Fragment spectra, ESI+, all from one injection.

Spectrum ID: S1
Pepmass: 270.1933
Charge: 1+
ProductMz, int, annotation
86.097, 548, C5H12N+ (loss of C7H12N4O2)
98.061, 1747, C5H8NO+ (loss of C7H16N4O)
110.063, 546, 
114.066, 373, 
136.064, 453, 
137.047, 1506, C5H5N4O+ (loss of C7H19NO)
138.128, 911, C9H16N+ (loss of C3H8N4O2)
141.103, 1925, C7H13N2O+ (loss of C5H11N3O)
166.120, 504, 
183.150, 7466, C10H19N2O+ (loss of C2H5N3O)
184.151, 577, 
211.145, 10000, C11H19N2O2+ (loss of CH5N3)
212.148, 1038, 
253.165, 427, C12H21N4O2+ (loss of NH3)
270.194, 1879, C12H24N5O2+ precursor
C12H24N5O2+; most likely C12H23N5O2 as [M+H]+. No structure assigned. RT = 0.9 min.
Chance of each structure for C12H23N5O2 [M+H]+: cyclo(L-Leu-Arg), CC(C)CC1NC(=O)C(CCCNC(=N)N)NC1=O (0.44) | CCC(C)C1NC(=O)C(CCCNC(=N)N)NC1=O (in silico) (0.07) | other (0.49)

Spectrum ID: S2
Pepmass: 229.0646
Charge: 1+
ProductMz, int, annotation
82.065, 406, C5H8N+ (loss of C4H5NO3S)
86.060, 804, C4H8NO+ (loss of C5H5NO2S)
108.044, 1707, C6H6NO+ (loss of C3H7NO2S)
114.054, 384, 
114.091, 395, 
125.071, 1178, C6H9N2O+ (loss of C3H4O2S)
138.039, 369, 
140.052, 434, C7H10NS+ (loss of C2H3NO3)
153.996, 321, 
158.027, 4231, C6H8NO2S+ (loss of C3H5NO)
159.032, 373, 
172.004, 304, 
181.096, 362, 
186.059, 610, C8H12NO2S+ (loss of HNCO)
212.038, 10000, C9H10NO3S+ (loss of NH3)
213.037, 800, 
214.035, 373, 
227.138, 712, 
229.062, 729, C9H13N2O3S+ precursor
C9H13N2O3S+; most likely C9H12N2O3S as [M+H]+. No structure assigned. RT = 2.1 min

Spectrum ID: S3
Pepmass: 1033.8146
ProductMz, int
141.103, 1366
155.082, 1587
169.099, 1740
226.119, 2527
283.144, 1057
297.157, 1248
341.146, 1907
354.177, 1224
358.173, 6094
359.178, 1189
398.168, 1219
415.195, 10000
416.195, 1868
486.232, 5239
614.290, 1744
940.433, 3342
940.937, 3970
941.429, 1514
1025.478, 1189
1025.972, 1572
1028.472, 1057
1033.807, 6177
No confident match or formula. RT = 3.1 min

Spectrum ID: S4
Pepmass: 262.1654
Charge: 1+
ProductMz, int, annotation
85.029, 10000, C4H5O2+ (loss of C8H19NO3)
86.031, 406, 
86.097, 1398, C5H12N+ (loss of C7H12O5)
100.022, 3586, 
103.040, 389, 
114.066, 320, 
116.015, 366, 
129.066, 469, 
132.082, 523, C9H10N+ (loss of C3H14O5)
132.102, 1760, C6H14NO2+ (loss of C6H10O3)
137.045, 446, C4H9O5+ (loss of C8H15N)
139.088, 509, 
142.032, 1204, 
144.102, 2776, C7H14NO2+ (loss of C5H10O3)
145.051, 2576, C6H9O4+ (loss of C6H15NO)
160.044, 320, 
185.079, 529, 
195.113, 735, 
203.049, 705, 
204.122, 339, 
244.144, 360, 
262.165, 4675, C12H24NO5+ precursor
Fragments are those of a acylcarnitine. Mass fits CAR 5:0;O, C12H23NO5, as [M+H]+. RT = 0.4 min

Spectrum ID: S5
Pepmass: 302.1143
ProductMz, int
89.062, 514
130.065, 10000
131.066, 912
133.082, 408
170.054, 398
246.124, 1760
No confident match or formula. RT = 2.1 min

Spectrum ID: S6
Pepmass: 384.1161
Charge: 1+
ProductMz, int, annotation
136.061, 1283, 
162.078, 1769, C7H8N5+
188.056, 1002, 
192.051, 1332, 
196.069, 491, 
206.069, 1329, 
234.063, 1115, 
252.073, 10000, C9H10N5O4+ (piece *n1cnc2c(NC(CC(=O)O)C(=O)O)ncnc21)
253.074, 938, 
[M+H]+, C14H17N5O8, OCC1OC(n2cnc3c(NC(CC(=O)O)C(=O)O)ncnc32)C(O)C1O, S-N6-succinyladenosine [level 2]. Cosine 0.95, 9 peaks. RT = 0.7 min

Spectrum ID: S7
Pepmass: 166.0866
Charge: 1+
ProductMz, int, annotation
77.039, 322, 
91.055, 607, C7H7+ benzyl/tropylium
93.070, 574, C7H9+ (piece *Cc1ccccc1)
103.054, 6519, C8H7+ (loss of CH5NO2)
104.058, 536, 
105.045, 1068, 
120.081, 10000, C8H10N+ phenylalanine immonium
121.084, 784, 
Putatively Phenylalanine (C9H11NO2, [M+H]+): NC(Cc1ccccc1)C(=O)O. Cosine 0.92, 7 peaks. RT = 0.5 min

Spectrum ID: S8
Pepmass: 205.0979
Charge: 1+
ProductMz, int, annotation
91.055, 563, C7H7+ (loss of C4H6N2O2)
115.055, 1670, C9H7+ (loss of C2H6N2O2)
117.059, 1078, 
118.065, 8794, C8H8N+ (piece *c1c[nH]c2ccccc12)
119.069, 573, 
130.065, 1763, C9H8N+ indolylmethyl (quinolinium)
132.081, 2983, C9H10N+ (piece *Cc1c[nH]c2ccccc12)
142.065, 2451, C10H8N+ (loss of CH5NO2)
143.073, 4709, 
144.081, 4783, C10H10N+ (loss of CH3NO2)
145.085, 345, 
146.060, 10000, C9H8NO+ (loss of C2H5NO)
147.064, 797, 
155.060, 511, 
159.092, 1589, C10H11N2+ tryptophan immonium
170.060, 1748, C11H8NO+ (loss of H2O + NH3)
188.071, 1630, C11H10NO2+ (loss of NH3)
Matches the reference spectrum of Tryptophan. Formula C11H12N2O2, ion [M+H]+, structure NC(Cc1c[nH]c2ccccc12)C(=O)O. Regioisomers cannot be ruled out by MS2. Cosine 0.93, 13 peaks. RT = 0.9 min

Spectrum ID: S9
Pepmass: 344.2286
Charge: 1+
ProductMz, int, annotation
84.046, 404, 
84.082, 482, 
86.097, 329, 
87.046, 375, 
89.060, 10000, C4H9O2+ (piece *CCOCCO)
90.064, 439, 
110.071, 1236, 
114.065, 522, 
115.075, 404, C6H11O2+
116.070, 329, 
129.103, 704, 
133.086, 7266, C6H13O3+ (piece *CCOCCOCCO)
134.090, 721, 
167.081, 307, 
177.113, 2175, C8H17O4+ (piece *CCOCCOCCOCCO)
187.110, 671, C13H15O+ (loss of CH19NO7)
195.115, 436, 
209.126, 357, 
239.151, 436, 
324.153, 372, 
327.202, 1193, C14H31O8+ (loss of NH3)
Best structure, with high confidence: heptaethylene glycol, OCCOCCOCCOCCOCCOCCOCCO (C14H30O8, [M+NH4]+). Likely class: Organooxygen compounds. RT = 3.1 min.
Chance of each structure for C14H30O8 [M+NH4]+: heptaethylene glycol, OCCOCCOCCOCCOCCOCCOCCO (0.93) | other (0.07)

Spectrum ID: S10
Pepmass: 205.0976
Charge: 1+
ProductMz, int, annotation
91.055, 734, C7H7+ (loss of C4H6N2O2)
115.054, 1927, C9H7+ (loss of C2H6N2O2)
116.059, 310, 
117.059, 1399, 
118.065, 10000, C8H8N+ (piece *c1c[nH]c2ccccc12)
119.068, 756, 
130.065, 2141, C9H8N+ indolylmethyl (quinolinium)
132.081, 3374, C9H10N+ (piece *Cc1c[nH]c2ccccc12)
142.065, 2788, C10H8N+ (loss of CH5NO2)
143.073, 5288, 
144.081, 4646, C10H10N+ (loss of CH3NO2)
145.084, 341, 
146.060, 9961, C9H8NO+ (loss of C2H5NO)
147.063, 803, 
155.062, 577, 
159.092, 1696, C10H11N2+ tryptophan immonium
160.077, 320, 
170.061, 1853, C11H8NO+ (loss of H2O + NH3)
188.071, 1461, C11H10NO2+ (loss of NH3)
Tryptophan, C11H12N2O2, [M+H]+, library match (level 2). SMILES NC(Cc1c[nH]c2ccccc12)C(=O)O No standard was run, so an isomer is possible. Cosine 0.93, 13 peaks. RT = 1.0 min

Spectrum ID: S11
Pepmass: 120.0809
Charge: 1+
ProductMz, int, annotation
77.039, 3232, C6H5+ (loss of C2H5N)
91.055, 3630, C7H7+ (loss of CH3N)
93.071, 439, C7H9+ (loss of HCN)
95.051, 1992, 
102.047, 695, 
103.055, 10000, C8H7+ (loss of NH3)
104.058, 1348, 
105.045, 9648, 
106.047, 454, 
118.066, 1238, 
120.081, 2001, C8H10N+ precursor
Ion formula C8H10N+; adduct and structure open. RT = 0.5 min

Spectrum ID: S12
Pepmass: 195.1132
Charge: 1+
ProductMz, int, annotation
70.066, 1577, C4H8N+ (loss of C6H7NO2)
98.060, 10000, C5H8NO+ (loss of C5H7NO)
99.063, 337, 
135.042, 312, 
151.120, 324, 
195.114, 5449, C10H15N2O2+ precursor
Ion formula C10H15N2O2+; adduct and structure open. RT = 0.8 min

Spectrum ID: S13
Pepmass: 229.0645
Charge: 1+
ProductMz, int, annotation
82.064, 359, 
85.011, 354, 
108.045, 1838, C6H6NO+ (loss of C3H7NO2S)
125.073, 616, 
139.040, 374, 
140.053, 465, C7H10NS+ (loss of C2H3NO3)
158.028, 4236, C6H8NO2S+ (loss of C3H5NO)
158.098, 435, 
170.030, 302, 
186.059, 341, 
212.006, 510, 
212.038, 10000, C9H10NO3S+ (loss of NH3)
213.039, 782, 
229.064, 1335, C9H13N2O3S+ precursor
C9H13N2O3S+; most likely C9H12N2O3S as [M+H]+. No structure assigned. RT = 1.9 min

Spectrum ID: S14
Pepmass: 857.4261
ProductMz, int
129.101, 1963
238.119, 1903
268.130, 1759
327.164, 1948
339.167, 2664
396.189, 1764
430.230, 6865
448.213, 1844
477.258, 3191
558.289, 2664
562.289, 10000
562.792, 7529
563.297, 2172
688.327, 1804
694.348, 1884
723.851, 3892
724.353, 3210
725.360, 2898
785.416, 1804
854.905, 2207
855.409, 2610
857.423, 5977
Unassigned. RT = 3.2 min

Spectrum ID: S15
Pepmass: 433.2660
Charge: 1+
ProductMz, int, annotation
86.097, 6177, C5H12N+
116.071, 1100, C5H10NO2+
132.102, 4905, C6H14NO2+
142.122, 3159, C8H16NO+
143.082, 1091, C6H11N2O2+
152.108, 939, C9H14NO+
161.092, 5698, C6H13N2O3+
169.134, 558, C9H17N2O+
171.076, 1614, C7H11N2O3+
173.129, 3164, C8H17N2O2+
187.144, 6250, C9H19N2O2+
189.087, 5215, C7H13N2O4+
197.129, 3879, C10H17N2O2+
201.123, 1716, C9H17N2O3+
215.139, 2137, C10H19N2O3+
219.134, 10000, C9H19N2O4+
220.138, 1148, 
258.145, 1201, C11H20N3O4+ (loss of C8H17NO3)
284.161, 4656, C13H22N3O4+ (loss of C6H15NO3)
285.154, 630, C12H21N4O4+ (loss of C7H16O3)
302.171, 806, C13H24N3O5+ (loss of C6H13NO2)
320.182, 1655, C13H26N3O6+ (loss of C6H11NO)
C19H37N4O7+; most likely C19H36N4O7 as [M+H]+. No structure assigned. RT = 3.2 min

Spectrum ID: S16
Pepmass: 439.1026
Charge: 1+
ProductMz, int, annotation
81.033, 410, C5H5O+
129.102, 422, C6H13N2O+
133.063, 672, 
172.089, 669, 
209.102, 401, 
216.078, 493, 
227.067, 450, 
243.088, 4409, 
244.092, 648, 
323.112, 1094, 
334.099, 754, 
341.125, 3967, C17H17N4O4+ (loss of H3PO4)
342.126, 787, 
359.137, 1152, C17H19N4O5+ (loss of HPO3)
360.135, 562, 
379.078, 447, C15H16N4O6P+ (loss of C2H4O2)
396.097, 4155, C16H19N3O7P+ (loss of HNCO)
397.088, 955, C15H18N4O7P+ (loss of C2H2O)
403.079, 571, C17H16N4O6P+ (loss of 2 H2O)
421.092, 2771, C17H18N4O7P+ (loss of H2O)
422.090, 538, 
439.101, 10000, C17H20N4O8P+ precursor
C17H20N4O8P+; most likely C17H19N4O8P as [M+H]+. No structure assigned. RT = 2.9 min.
Chance of each structure for C17H19N4O8P [M+H]+: Cc1cc2nc3c(O)nc(=O)nc-3n(CC(O)C(O)C3COP(=O)(O)O3)c2cc1C (0.14) | Cc1cc2nc3c(=O)[nH]c(=O)nc-3n(C=CC(O)C(O)COP(=O)(O)O)c2cc1C (in silico) (0.05) | Cc1cc2nc3c(=O)[nH]c(=O)nc-3n(CC(O)C3OP(=O)(O)OCC3O)c2cc1C (in silico) (0.03) | other (0.78)

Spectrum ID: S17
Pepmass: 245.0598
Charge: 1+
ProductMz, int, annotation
80.048, 365, 
108.046, 502, C6H6NO+ (loss of C3H7NO3S)
114.038, 1937, C5H8NS+ (loss of C4H5NO4)
114.066, 1373, 
142.032, 10000, C6H8NOS+ (loss of C3H5NO3)
143.036, 405, 
170.028, 435, C7H8NO2S+ (loss of C2H5NO2)
197.093, 442, C9H13N2O3+ (loss of OS)
197.166, 4902, 
198.169, 551, 
243.170, 2612, 
C9H13N2O4S+; most likely C9H12N2O4S as [M+H]+. No structure assigned. Likely class: Carboxylic acids and derivatives. RT = 1.0 min.
Chance of each structure for C9H12N2O4S [M+H]+: O=C(O)CNC(=O)C1CSC2CCC(=O)N21 (in silico) (0.14) | O=C(O)CNC(=O)C12CCC(=O)N1CCS2 (in silico) (0.04) | CC(=O)NOC(=O)C1CCSC2CC(=O)N21 (0.03) | other (0.79)

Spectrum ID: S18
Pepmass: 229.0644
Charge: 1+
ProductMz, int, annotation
108.045, 1757, C6H6NO+ (loss of C3H7NO2S)
109.047, 426, 
114.056, 406, C5H8NO2+ (loss of C4H5NOS)
125.075, 767, 
131.978, 604, 
139.045, 406, 
142.087, 482, C7H12NO2+ (loss of C2HNOS)
158.027, 3645, C6H8NO2S+ (loss of C3H5NO)
158.098, 421, 
159.029, 523, 
168.082, 411, 
170.073, 609, 
186.059, 716, C8H12NO2S+ (loss of HNCO)
212.038, 10000, C9H10NO3S+ (loss of NH3)
213.039, 447, 
214.033, 776, 
229.061, 1025, 
C9H13N2O3S+; most likely C9H12N2O3S as [M+H]+. No structure assigned. RT = 1.9 min

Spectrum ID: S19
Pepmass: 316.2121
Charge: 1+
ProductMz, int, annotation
81.071, 923, 
84.081, 1249, C5H10N+
86.059, 327, 
102.092, 10000, C5H12NO+
103.094, 381, 
115.039, 1107, C5H7O3+
123.117, 4368, C9H15+ (loss of C7H15NO5)
124.121, 422, 
128.107, 1009, C7H14NO+ (loss of C9H16O4)
159.111, 557, 
316.212, 2430, C16H30NO5+ precursor
C16H30NO5+; most likely C16H29NO5 as [M+H]+. No structure assigned. RT = 2.6 min.
Chance of each structure for C16H29NO5 [M+H]+: COC(=O)CCC(=O)OCCN1C(C)(C)CC(O)CC1(C)C (0.11) | CC1(C)CC(OC(=O)CCCC(=O)O)CC(C)(C)N1CCO (in silico) (0.03) | COC(=O)CCC(=O)OC1CC(C)(C)N(CCO)C(C)(C)C1 (in silico) (0.03) | other (0.83)

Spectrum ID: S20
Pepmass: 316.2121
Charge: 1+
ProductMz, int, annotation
81.071, 605, C6H9+
84.081, 676, C5H10N+
95.086, 621, C7H11+
102.092, 10000, C5H12NO+
103.096, 841, 
115.039, 1636, C5H7O3+
123.117, 4741, C9H15+ (loss of C7H15NO5)
124.122, 307, 
128.108, 1152, C7H14NO+ (loss of C9H16O4)
149.057, 649, 
159.113, 358, 
184.173, 409, 
316.213, 2158, C16H30NO5+ precursor
C16H30NO5+; most likely C16H29NO5 as [M+H]+. No structure assigned. Likely class: Fatty Acyls. RT = 2.5 min.
Chance of each structure for C16H29NO5 [M+H]+: COC(=O)CCC(=O)OCCN1C(C)(C)CC(O)CC1(C)C (0.11) | CC1(C)CC(OC(=O)CCCC(=O)O)CC(C)(C)N1CCO (in silico) (0.03) | COC(=O)CCC(=O)OC1CC(C)(C)N(CCO)C(C)(C)C1 (in silico) (0.03) | other (0.83)

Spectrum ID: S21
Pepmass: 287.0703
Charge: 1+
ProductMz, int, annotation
110.058, 854, 
115.020, 1041, C5H7OS+ (loss of C6H8N2O4)
116.017, 696, C4H6NOS+ (loss of C7H9NO4)
124.077, 714, C7H10NO+ (loss of C4H5NO4S)
125.047, 567, 
126.055, 3574, C6H8NO2+ (loss of C5H7NO3S)
130.033, 517, C5H8NOS+ (loss of C6H7NO4)
135.043, 592, C8H7O2+ (loss of C3H8N2O3S)
138.054, 1554, C7H8NO2+ (loss of C4H7NO3S)
140.071, 1934, C7H10NO2+ (loss of C4H5NO3S)
151.061, 1310, C5H11O5+ (loss of C6H4N2S)
156.048, 2124, C7H10NOS+ (loss of C4H5NO4)
166.034, 1467, 
184.043, 10000, C8H10NO2S+ (loss of C3H5NO3)
185.048, 1704, 
186.040, 696, C7H8NO5+ (loss of C4H7NS)
198.089, 760, 
201.055, 1241, 
208.107, 1364, 
254.115, 524, 
269.057, 549, C11H13N2O4S+ (loss of H2O)
287.069, 1615, C11H15N2O5S+ precursor
C11H15N2O5S+; most likely C11H14N2O5S as [M+H]+. No structure assigned. Likely class: Carboxylic acids and derivatives. RT = 0.7 min

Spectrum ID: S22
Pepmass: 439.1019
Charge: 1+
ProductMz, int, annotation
98.984, 620, H4O4P+
110.071, 548, C5H8N3+
129.100, 923, 
172.089, 790, 
184.088, 726, 
197.095, 620, 
216.078, 790, 
243.088, 4778, 
252.114, 583, 
257.102, 567, 
323.111, 1343, 
324.113, 726, C14H19N3O4P+ (loss of C3HNO4)
334.094, 1059, 
341.126, 4482, C17H17N4O4+ (loss of H3PO4)
342.128, 1047, 
359.133, 1274, C17H19N4O5+ (loss of HPO3)
379.073, 605, 
396.096, 4827, C16H19N3O7P+ (loss of HNCO)
397.098, 1328, 
421.088, 3362, C17H18N4O7P+ (loss of H2O)
422.090, 1112, 
439.100, 10000, C17H20N4O8P+ precursor
C17H20N4O8P+; most likely C17H19N4O8P as [M+H]+. No structure assigned. RT = 2.9 min.
Chance of each structure for C17H19N4O8P [M+H]+: Cc1cc2nc3c(O)nc(=O)nc-3n(CC(O)C(O)C3COP(=O)(O)O3)c2cc1C (0.14) | Cc1cc2nc3c(=O)[nH]c(=O)nc-3n(C=CC(O)C(O)COP(=O)(O)O)c2cc1C (in silico) (0.05) | Cc1cc2nc3c(=O)[nH]c(=O)nc-3n(CC(O)C3OP(=O)(O)OCC3O)c2cc1C (in silico) (0.03) | other (0.78)

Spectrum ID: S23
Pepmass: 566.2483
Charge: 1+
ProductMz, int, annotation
132.101, 847, C6H14NO2+
161.092, 1816, C6H13N2O3+
171.077, 5391, C7H11N2O3+
173.129, 834, C8H17N2O2+
189.088, 2832, C7H13N2O4+
219.080, 10000, 
219.134, 3101, C9H19N2O4+
220.083, 980, 
247.075, 4719, 
248.076, 601, 
258.144, 549, C11H20N3O4+
284.159, 879, 
302.117, 1037, 
302.170, 542, 
320.181, 1710, 
330.112, 2225, C13H20N3O5S+
331.115, 510, 
348.121, 2085, 
399.131, 616, 
417.143, 1730, C16H25N4O7S+ (loss of C6H15NO3)
530.228, 505, C22H36N5O8S+ (loss of 2 H2O)
548.238, 544, C22H38N5O9S+ (loss of H2O)
C22H40N5O10S+; most likely C22H39N5O10S as [M+H]+. No structure assigned. RT = 3.4 min

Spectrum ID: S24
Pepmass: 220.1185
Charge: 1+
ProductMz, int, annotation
70.029, 1232, C3H4NO+ (loss of C6H14O4)
72.044, 555, C3H6NO+ (loss of C6H12O4)
85.064, 953, C5H9O+ (loss of C4H9NO4)
86.096, 458, C5H12N+ (loss of C4H6O5)
90.056, 2966, C3H8NO2+ (loss of C6H10O3)
95.050, 2301, C6H7O+ (loss of C3H11NO4)
96.081, 1621, C6H10N+ (loss of C3H8O5)
98.024, 4778, C4H4NO2+ (loss of C5H14O3)
103.076, 629, C5H11O2+ (loss of C4H7NO3)
112.076, 679, C6H10NO+ (loss of C3H8O4)
113.060, 1180, C6H9O2+ (loss of C3H9NO3)
116.034, 958, C4H6NO3+ (loss of C5H12O2)
124.076, 10000, C7H10NO+ (loss of C2H8O4)
125.079, 731, 
130.065, 1230, 
132.045, 1145, 
142.086, 3457, C7H12NO2+ (loss of C2H6O3)
158.061, 1012, 
166.087, 489, 
184.097, 2717, C9H14NO3+ (loss of 2 H2O)
202.107, 2291, C9H16NO4+ (loss of H2O)
220.119, 540, C9H18NO5+ precursor
[M+H]+ of C9H17NO5. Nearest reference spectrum pantothenic acid, CC(C)(CO)C(O)C(=O)NCCC(=O)O; the fit is partial, so an isomer is as likely. RT = 0.6 min

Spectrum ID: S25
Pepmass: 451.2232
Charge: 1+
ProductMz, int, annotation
86.097, 726, C5H12N+
104.054, 2440, C4H10NS+
112.075, 1426, C6H10NO+
132.102, 2651, C6H14NO2+
143.082, 462, C6H11N2O2+
160.080, 10000, C7H14NOS+
161.090, 2432, 
171.077, 1042, C7H11N2O3+
173.129, 3076, C8H17N2O2+
189.087, 2061, C7H13N2O4+
201.125, 1615, C9H17N2O3+
205.101, 4841, 
215.085, 3484, 
216.088, 456, 
219.134, 5796, C9H19N2O4+
220.139, 766, 
233.095, 1626, 
258.145, 905, C11H20N3O4+ (loss of C7H15NO3S)
284.159, 1229, C13H22N3O4+ (loss of C5H13NO3S)
285.162, 544, 
302.117, 1488, C12H20N3O4S+ (loss of C6H15NO3)
320.183, 972, C13H26N3O6+ (loss of C5H9NOS)
C18H35N4O7S+; most likely C18H34N4O7S as [M+H]+. No structure assigned. RT = 3.0 min.
Chance of each structure for C18H34N4O7S [M+H]+: CSCCC(N)C(=O)NC(C(=O)NC(CO)C(=O)NC(CC(C)C)C(=O)O)C(C)O (in silico) (0.12) | CCC(C)C(NC(=O)C(CO)NC(=O)C(NC(=O)C(N)CCSC)C(C)O)C(=O)O (in silico) (0.06) | other (0.82)

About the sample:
Source given for the study: food metagenome
Mass spectrometer: maXis
Preparation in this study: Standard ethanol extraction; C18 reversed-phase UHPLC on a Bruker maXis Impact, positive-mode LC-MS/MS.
Sample: material: chicken and gravy baby food; method: C18 RP-UHPLC, positive mode, maXis Impact; extract: ethanol
Title: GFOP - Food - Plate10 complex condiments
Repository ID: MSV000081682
